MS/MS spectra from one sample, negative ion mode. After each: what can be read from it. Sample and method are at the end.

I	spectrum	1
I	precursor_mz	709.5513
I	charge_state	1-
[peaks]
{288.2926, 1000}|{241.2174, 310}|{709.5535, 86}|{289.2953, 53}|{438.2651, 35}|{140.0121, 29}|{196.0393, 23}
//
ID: No annotation. Eluted at 12.5 min. Collision energy 30.

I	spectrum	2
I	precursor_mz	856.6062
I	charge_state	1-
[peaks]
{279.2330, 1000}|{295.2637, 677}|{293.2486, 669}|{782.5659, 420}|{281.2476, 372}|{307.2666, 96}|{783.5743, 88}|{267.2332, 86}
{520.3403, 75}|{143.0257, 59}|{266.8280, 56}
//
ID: PC 37:3, C45H84NO8P, [M+CH3COO]-; phosphatidylcholine by its class-specific fragments. Eluted at 12.5 min. Collision energy 30.
Peak assignments: 267.2332 = C17H31O2- | 279.2330 = C18H31O2- | 281.2476 = C18H33O2- | 293.2486 = C19H33O2- | 295.2637 = C19H35O2- | 520.3403 = C26H51NO7P-

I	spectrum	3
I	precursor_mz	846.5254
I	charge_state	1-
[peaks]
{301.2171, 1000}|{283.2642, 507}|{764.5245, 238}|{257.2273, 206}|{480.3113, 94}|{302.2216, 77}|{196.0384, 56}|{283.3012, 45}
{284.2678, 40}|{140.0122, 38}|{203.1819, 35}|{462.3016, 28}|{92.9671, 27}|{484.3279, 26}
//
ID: No annotation. Eluted at 12.5 min. Collision energy 30.

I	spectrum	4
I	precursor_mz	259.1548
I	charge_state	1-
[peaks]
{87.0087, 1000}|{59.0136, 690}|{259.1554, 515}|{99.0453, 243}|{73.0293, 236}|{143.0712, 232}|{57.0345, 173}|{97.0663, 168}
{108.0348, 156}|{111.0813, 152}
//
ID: Ion formula C13H23O5-; adduct and structure open. Estimated probability 1.00. Eluted at 12.6 min. Collision energy 30.
Peak assignments: 57.0345 = C3H5O- | 59.0136 = C2H3O2- | 73.0293 = C3H5O2- | 87.0087 = C3H3O3- | 97.0663 = C6H9O- | 99.0453 = C5H7O2- | 111.0813 = C7H11O- | 143.0712 = C7H11O3- | 259.1554 = precursor

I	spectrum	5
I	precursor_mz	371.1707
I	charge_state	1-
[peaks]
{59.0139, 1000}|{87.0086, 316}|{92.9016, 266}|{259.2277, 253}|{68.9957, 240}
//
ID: Ion formula C18H27O8-; adduct and structure open. Estimated probability 0.96. Eluted at 12.6 min. Collision energy 30.
Peak assignments: 59.0139 = C2H3O2- | 87.0086 = C3H3O3-

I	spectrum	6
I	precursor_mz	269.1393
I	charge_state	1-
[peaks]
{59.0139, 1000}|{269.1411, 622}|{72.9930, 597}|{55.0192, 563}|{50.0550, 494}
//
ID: Ion formula C14H21O5-; adduct and structure open. Estimated probability 0.93. Eluted at 12.6 min. Collision energy 30.
Peak assignments: 55.0192 = C3H3O- | 59.0139 = C2H3O2- | 72.9930 = C2HO3- | 269.1411 = precursor

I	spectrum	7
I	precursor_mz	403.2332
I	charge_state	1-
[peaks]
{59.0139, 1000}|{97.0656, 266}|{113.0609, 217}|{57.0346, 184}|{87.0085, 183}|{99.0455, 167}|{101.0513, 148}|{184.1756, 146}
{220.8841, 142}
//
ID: Ion formula C20H35O8-; adduct and structure open. Estimated probability 0.98. Eluted at 12.6 min. Collision energy 30.
Peak assignments: 57.0346 = C3H5O- | 59.0139 = C2H3O2- | 87.0085 = C3H3O3- | 97.0656 = C6H9O- | 99.0455 = C5H7O2- | 113.0609 = C6H9O2-

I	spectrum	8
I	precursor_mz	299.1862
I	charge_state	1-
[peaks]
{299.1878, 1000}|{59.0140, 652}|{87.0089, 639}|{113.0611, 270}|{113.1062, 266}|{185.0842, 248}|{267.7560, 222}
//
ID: Ion formula C16H27O5-; adduct and structure open. Estimated probability 0.99. Eluted at 12.6 min. Collision energy 30.
Peak assignments: 59.0140 = C2H3O2- | 87.0089 = C3H3O3- | 113.0611 = C6H9O2- | 299.1878 = precursor

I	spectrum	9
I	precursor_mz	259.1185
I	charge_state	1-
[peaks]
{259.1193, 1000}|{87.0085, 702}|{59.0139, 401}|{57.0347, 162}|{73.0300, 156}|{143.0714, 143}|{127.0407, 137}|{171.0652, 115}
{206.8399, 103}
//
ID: Ion formula C12H19O6-; adduct and structure open. Estimated probability 1.00. Eluted at 12.6 min. Collision energy 30.
Peak assignments: 57.0347 = C3H5O- | 59.0139 = C2H3O2- | 73.0300 = C3H5O2- | 87.0085 = C3H3O3- | 127.0407 = C6H7O3- | 143.0714 = C7H11O3- | 259.1193 = precursor

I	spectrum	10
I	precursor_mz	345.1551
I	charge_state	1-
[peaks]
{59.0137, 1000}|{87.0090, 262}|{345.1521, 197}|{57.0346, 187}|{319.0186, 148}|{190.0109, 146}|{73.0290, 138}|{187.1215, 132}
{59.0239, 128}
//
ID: Ion formula C16H25O8-; adduct and structure open. Estimated probability 0.97. Eluted at 12.6 min. Collision energy 30.
Peak assignments: 57.0346 = C3H5O- | 59.0137 = C2H3O2- | 73.0290 = C3H5O2- | 87.0090 = C3H3O3- | 190.0109 = C6H6O7-• | 345.1521 = precursor

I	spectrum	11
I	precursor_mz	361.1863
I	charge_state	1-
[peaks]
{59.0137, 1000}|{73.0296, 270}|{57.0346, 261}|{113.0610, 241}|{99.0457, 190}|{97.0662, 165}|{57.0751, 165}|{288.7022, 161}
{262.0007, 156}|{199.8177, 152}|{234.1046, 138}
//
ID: Ion formula C17H29O8-; adduct and structure open. Estimated probability 1.00. Eluted at 12.6 min. Collision energy 30.
Peak assignments: 57.0346 = C3H5O- | 59.0137 = C2H3O2- | 73.0296 = C3H5O2- | 97.0662 = C6H9O- | 99.0457 = C5H7O2- | 113.0610 = C6H9O2-

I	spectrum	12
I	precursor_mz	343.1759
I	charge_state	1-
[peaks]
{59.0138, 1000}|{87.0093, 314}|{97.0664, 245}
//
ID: Ion formula C17H27O7-; adduct and structure open. Estimated probability 0.98. Eluted at 12.6 min. Collision energy 30.
Peak assignments: 59.0138 = C2H3O2- | 87.0093 = C3H3O3- | 97.0664 = C6H9O-

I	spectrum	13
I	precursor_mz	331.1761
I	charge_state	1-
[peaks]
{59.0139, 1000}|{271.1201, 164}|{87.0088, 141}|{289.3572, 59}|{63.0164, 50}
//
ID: Ion formula C16H27O7-; adduct and structure open. Estimated probability 0.98. Eluted at 12.6 min. Collision energy 30.
Peak assignments: 59.0139 = C2H3O2- | 87.0088 = C3H3O3-

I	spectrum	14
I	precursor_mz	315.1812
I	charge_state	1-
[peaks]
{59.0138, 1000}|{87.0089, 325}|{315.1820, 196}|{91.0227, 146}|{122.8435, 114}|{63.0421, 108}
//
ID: Ion formula C16H27O6-; adduct and structure open. Estimated probability 0.90. Eluted at 12.6 min. Collision energy 30.
Peak assignments: 59.0138 = C2H3O2- | 87.0089 = C3H3O3- | 315.1820 = precursor

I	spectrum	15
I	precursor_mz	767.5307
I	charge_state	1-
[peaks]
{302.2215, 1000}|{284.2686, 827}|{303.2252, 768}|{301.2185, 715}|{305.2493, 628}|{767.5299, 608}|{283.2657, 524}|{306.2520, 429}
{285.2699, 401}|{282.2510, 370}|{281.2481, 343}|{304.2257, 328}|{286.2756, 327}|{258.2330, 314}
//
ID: Not annotated. Eluted at 12.6 min. Collision energy 30.

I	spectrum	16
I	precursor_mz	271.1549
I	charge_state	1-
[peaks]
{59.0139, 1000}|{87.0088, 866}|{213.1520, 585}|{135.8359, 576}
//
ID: Ion formula C14H23O5-; adduct and structure open. Estimated probability 0.91. Eluted at 12.6 min. Collision energy 30.
Peak assignments: 59.0139 = C2H3O2- | 87.0088 = C3H3O3-

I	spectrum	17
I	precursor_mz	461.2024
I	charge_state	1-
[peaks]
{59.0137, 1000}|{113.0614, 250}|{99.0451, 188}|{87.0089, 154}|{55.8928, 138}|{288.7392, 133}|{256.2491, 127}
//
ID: Ion formula C21H33O11-; adduct and structure open. Estimated probability 0.99. Eluted at 12.6 min. Collision energy 30.
Peak assignments: 59.0137 = C2H3O2- | 87.0089 = C3H3O3- | 99.0451 = C5H7O2- | 113.0614 = C6H9O2-

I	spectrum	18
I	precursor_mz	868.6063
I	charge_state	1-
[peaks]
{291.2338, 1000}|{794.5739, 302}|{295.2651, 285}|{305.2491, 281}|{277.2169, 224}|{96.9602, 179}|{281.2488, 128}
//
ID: Lipid: PC 38:4 (C46H84NO8P, [M+CH3COO]-). Sum composition; the individual chains are not resolved. Eluted at 12.6 min. Collision energy 30.
Peak assignments: 277.2169 = C18H29O2- | 281.2488 = C18H33O2- | 291.2338 = C19H31O2- | 295.2651 = C19H35O2- | 305.2491 = C20H33O2-

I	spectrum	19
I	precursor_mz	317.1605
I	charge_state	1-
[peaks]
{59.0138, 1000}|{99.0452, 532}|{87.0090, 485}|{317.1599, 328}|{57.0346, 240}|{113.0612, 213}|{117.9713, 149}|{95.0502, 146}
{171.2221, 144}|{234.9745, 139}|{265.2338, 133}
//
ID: Ion formula C15H25O7-; adduct and structure open. Estimated probability 0.92. Eluted at 12.6 min. Collision energy 30.
Peak assignments: 57.0346 = C3H5O- | 59.0138 = C2H3O2- | 87.0090 = C3H3O3- | 95.0502 = C6H7O- | 99.0452 = C5H7O2- | 113.0612 = C6H9O2- | 317.1599 = precursor

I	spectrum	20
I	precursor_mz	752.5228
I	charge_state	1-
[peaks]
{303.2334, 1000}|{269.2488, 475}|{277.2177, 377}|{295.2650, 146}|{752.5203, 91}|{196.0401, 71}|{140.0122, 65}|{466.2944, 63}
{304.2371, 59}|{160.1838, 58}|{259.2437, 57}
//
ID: Level 3: PE 17:0_20:4 | C42H76NO8P | [M-H]-. Eluted at 12.6 min. Collision energy 30.
Peak assignments: 140.0122 = C2H7NO4P- | 259.2437 = C19H31- | 269.2488 = C17H33O2- | 277.2177 = C18H29O2- | 295.2650 = C19H35O2- | 303.2334 = C20H31O2- | 466.2944 = C22H45NO7P- | 752.5203 = precursor

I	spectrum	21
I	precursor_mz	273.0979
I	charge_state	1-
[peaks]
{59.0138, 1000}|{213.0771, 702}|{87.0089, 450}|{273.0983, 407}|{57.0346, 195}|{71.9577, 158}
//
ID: Ion formula C12H17O7-; adduct and structure open. Estimated probability 0.99. Eluted at 12.6 min. Collision energy 30.
Peak assignments: 57.0346 = C3H5O- | 59.0138 = C2H3O2- | 87.0089 = C3H3O3- | 213.0771 = C10H13O5- loss of C2H4O2 | 273.0983 = precursor

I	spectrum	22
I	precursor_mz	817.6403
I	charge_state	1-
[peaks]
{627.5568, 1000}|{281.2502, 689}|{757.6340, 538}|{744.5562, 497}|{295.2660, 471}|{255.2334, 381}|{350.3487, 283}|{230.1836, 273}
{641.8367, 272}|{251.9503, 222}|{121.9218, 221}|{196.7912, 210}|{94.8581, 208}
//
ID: Not annotated. Eluted at 12.6 min. Collision energy 30.

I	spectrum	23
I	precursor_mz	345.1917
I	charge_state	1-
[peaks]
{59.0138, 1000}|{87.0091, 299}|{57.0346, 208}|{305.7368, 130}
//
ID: Ion formula C17H29O7-; adduct and structure open. Estimated probability 0.98. Eluted at 12.6 min. Collision energy 30.
Peak assignments: 57.0346 = C3H5O- | 59.0138 = C2H3O2- | 87.0091 = C3H3O3-

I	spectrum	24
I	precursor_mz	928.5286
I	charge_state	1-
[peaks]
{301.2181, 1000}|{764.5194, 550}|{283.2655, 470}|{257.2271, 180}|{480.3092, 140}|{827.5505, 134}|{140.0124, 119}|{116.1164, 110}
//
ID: Unassigned. Eluted at 12.6 min. Collision energy 30.

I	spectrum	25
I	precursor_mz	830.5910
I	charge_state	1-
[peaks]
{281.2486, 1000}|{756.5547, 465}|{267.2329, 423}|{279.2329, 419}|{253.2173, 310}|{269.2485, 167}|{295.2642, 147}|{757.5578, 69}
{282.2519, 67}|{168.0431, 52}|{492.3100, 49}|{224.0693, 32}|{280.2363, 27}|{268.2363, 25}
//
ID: Level 3: PC 35:2 | C43H82NO8P | [M+CH3COO]-. Eluted at 12.6 min. Collision energy 30.
Peak assignments: 168.0431 = C4H11NO4P- | 253.2173 = C16H29O2- | 267.2329 = C17H31O2- | 269.2485 = C17H33O2- | 279.2329 = C18H31O2- | 281.2486 = C18H33O2- | 295.2642 = C19H35O2- | 492.3100 = C24H47NO7P- | 756.5547 = C42H79NO8P- loss of C3H6O2

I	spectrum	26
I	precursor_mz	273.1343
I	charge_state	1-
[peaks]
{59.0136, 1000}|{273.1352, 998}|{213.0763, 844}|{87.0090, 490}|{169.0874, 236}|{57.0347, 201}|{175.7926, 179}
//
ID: Ion formula C13H21O6-; adduct and structure open. Estimated probability 1.00. Eluted at 12.6 min. Collision energy 30.
Peak assignments: 57.0347 = C3H5O- | 59.0136 = C2H3O2- | 87.0090 = C3H3O3- | 169.0874 = C9H13O3- | 213.0763 = C10H13O5- loss of C3H8O | 273.1352 = precursor

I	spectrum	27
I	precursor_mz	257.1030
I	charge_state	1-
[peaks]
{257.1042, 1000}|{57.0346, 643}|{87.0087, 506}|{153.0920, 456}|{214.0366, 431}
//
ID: Ion formula C12H17O6-; adduct and structure open. Estimated probability 0.91. Eluted at 12.6 min. Collision energy 30.
Peak assignments: 57.0346 = C3H5O- | 87.0087 = C3H3O3- | 153.0920 = C9H13O2- | 257.1042 = precursor

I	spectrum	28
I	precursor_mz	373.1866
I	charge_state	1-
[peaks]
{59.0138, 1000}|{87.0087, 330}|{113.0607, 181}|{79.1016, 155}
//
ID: Ion formula C18H29O8-; adduct and structure open. Estimated probability 0.98. Eluted at 12.6 min. Collision energy 30.
Peak assignments: 59.0138 = C2H3O2- | 87.0087 = C3H3O3- | 113.0607 = C6H9O2-

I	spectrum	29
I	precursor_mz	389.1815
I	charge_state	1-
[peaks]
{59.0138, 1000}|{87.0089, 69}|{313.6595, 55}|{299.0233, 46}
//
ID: Ion formula C18H29O9-; adduct and structure open. Estimated probability 0.96. Eluted at 12.6 min. Collision energy 30.
Peak assignments: 59.0138 = C2H3O2- | 87.0089 = C3H3O3-

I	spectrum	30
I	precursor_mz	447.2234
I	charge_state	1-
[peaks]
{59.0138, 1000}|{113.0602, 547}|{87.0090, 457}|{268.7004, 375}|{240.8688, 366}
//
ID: Ion formula C21H35O10-; adduct and structure open. Estimated probability 0.93. Eluted at 12.6 min. Collision energy 30.
Peak assignments: 59.0138 = C2H3O2- | 87.0090 = C3H3O3- | 113.0602 = C6H9O2-

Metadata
Species: Caenorhabditis elegans
Acquired on: Thermo Orbitrap ID-X Tribrid
Study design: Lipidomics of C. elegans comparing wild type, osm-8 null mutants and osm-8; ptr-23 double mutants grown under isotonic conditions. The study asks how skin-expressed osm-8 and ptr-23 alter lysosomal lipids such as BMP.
Sample metadata: time: day 1 adult; method: negative mode lipidomics, C18; material: whole worms (day 1 adults); genotype: osm-8(dr170) mutant; medium: NGM plates with OP50, 51 mM NaCl
Title: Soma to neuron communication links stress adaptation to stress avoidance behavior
